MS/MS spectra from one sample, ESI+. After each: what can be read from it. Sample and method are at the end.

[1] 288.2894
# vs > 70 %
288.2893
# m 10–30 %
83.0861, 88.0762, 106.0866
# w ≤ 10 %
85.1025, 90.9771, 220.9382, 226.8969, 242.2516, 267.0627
Composition C17H38NO2+; not identified further. (p = 0.97). tR 4.5 min.

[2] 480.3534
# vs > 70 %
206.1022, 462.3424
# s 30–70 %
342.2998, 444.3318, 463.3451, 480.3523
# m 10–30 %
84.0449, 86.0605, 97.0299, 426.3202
Peaks explained: 462.3424 C24H48NO7+, 444.3318 C24H46NO6+, 206.1022 C8H16NO5+, 86.0605 C4H8NO+. C24H50NO8+; most likely C24H49NO8 as [M+H]+. No structure assigned. (p = 0.97). tR 4.8 min.

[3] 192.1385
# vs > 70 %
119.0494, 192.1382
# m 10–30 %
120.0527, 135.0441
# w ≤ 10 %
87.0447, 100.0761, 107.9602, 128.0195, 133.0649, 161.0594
Fragment formulas: 133.0649 C9H9O+, 119.0494 C8H7O+. Composition C12H18NO+; not identified further. Likely class: Benzene and substituted derivatives. (p = 1.00). tR 3.9 min.

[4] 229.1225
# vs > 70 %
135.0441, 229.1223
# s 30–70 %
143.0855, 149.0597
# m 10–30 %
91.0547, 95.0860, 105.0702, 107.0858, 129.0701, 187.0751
Fragment formulas: 149.0597 C9H9O2+, 143.0855 C11H11+, 135.0441 C8H7O2+. Composition C15H17O2+; not identified further. (p = 0.99). tR 4.1 min.

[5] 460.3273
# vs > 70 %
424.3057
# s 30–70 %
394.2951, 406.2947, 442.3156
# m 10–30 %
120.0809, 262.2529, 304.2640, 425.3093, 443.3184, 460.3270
Fragments: 424.3057 C24H42NO5+, 406.2947 C24H40NO4+, 394.2951 C23H40NO4+, 262.2529 C18H32N+. Composition C24H46NO7+; not identified further. (p = 0.96). tR 4.7 min.

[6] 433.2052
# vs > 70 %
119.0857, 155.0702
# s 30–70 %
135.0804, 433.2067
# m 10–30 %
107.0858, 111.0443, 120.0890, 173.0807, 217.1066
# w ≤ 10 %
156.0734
Peaks explained: 173.0807 C8H13O4+, 155.0702 C8H11O3+, 135.0804 C9H11O+, 119.0857 C9H11+, 111.0443 C6H7O2+, 107.0858 C8H11+. C20H33O10+; most likely C20H32O10 as [M+H]+. No structure assigned. Likely class: Carboxylic acids and derivatives. (p = 0.91). tR 4.9 min.
Chance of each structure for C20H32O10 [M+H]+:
- 1,4,7,14,17,20-hexaoxacyclohexacosane-8,13,21,26-tetrone, O=C1CCCCC(=O)OCCOCCOC(=O)CCCCC(=O)OCCOCCO1 0.43
- none of these 0.57

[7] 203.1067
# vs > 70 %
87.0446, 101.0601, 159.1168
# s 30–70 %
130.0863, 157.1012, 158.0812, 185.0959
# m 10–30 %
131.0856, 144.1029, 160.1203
Fragment formulas: 159.1168 C12H15+, 101.0601 C5H9O2+, 87.0446 C4H7O2+. Composition C13H15O2+; not identified further. (p = 0.99). tR 4.1 min.

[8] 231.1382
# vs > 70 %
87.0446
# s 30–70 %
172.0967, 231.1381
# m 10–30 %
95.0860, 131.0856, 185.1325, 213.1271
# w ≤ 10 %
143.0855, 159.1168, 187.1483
Fragment formulas: 213.1271 C15H17O+, 185.1325 C14H17+, 95.0860 C7H11+, 87.0446 C4H7O2+. Composition C15H19O2+; not identified further. (p = 1.00). tR 4.1 min.
Chance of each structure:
- Dehydrocostus lactone, C=C1C(=O)OC2C1CCC(=C)C1CCC(=C)C12 as [M+H]+ 0.08
- Atractylenolide III, C=C1CCCC2(C)CC3(O)OC(=O)C(C)=C3CC12 as [M+H-H2O]+ 0.04
- C=C1C(=O)OC2C1CCC1(C)C3CC3C(=C)C21 as [M+H]+ 0.03
- none of these 0.85

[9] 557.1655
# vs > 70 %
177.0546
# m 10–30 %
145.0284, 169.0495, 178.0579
Main product ions: 177.0546 C10H9O3+, 169.0495 C8H9O4+, 145.0284 C9H5O2+. Composition C28H29O12+; not identified further. Likely class: Cinnamic acids and derivatives. (p = 0.91). tR 4.2 min.

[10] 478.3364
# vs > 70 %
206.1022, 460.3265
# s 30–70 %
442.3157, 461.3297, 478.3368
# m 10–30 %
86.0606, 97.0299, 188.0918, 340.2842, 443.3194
C24H48NO8+; most likely C24H47NO8 as [M+H]+. No structure assigned. (p = 0.95). tR 4.5 min.

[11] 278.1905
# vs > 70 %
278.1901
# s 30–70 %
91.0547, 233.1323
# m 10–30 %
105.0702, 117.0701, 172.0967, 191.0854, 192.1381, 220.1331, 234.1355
Peaks explained: 233.1323 C18H17+, 117.0701 C9H9+, 105.0702 C8H9+, 91.0547 C7H7+. Composition C20H24N+; not identified further. Likely class: Dibenzocycloheptenes. (p = 1.00). tR 4.0 min.

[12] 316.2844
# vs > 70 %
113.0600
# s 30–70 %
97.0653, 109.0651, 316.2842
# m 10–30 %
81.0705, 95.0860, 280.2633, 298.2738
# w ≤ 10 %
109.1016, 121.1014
Main product ions: 280.2633 C18H34NO+, 113.0600 C6H9O2+, 109.0651 C7H9O+, 97.0653 C6H9O+. Composition C18H38NO3+; not identified further. (p = 0.99). tR 4.8 min.

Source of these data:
Source: Zea mays
Acquired on: Q-Exactive
Method: Q-Exactive LC-MS/MS
Study: 3D-Maize I
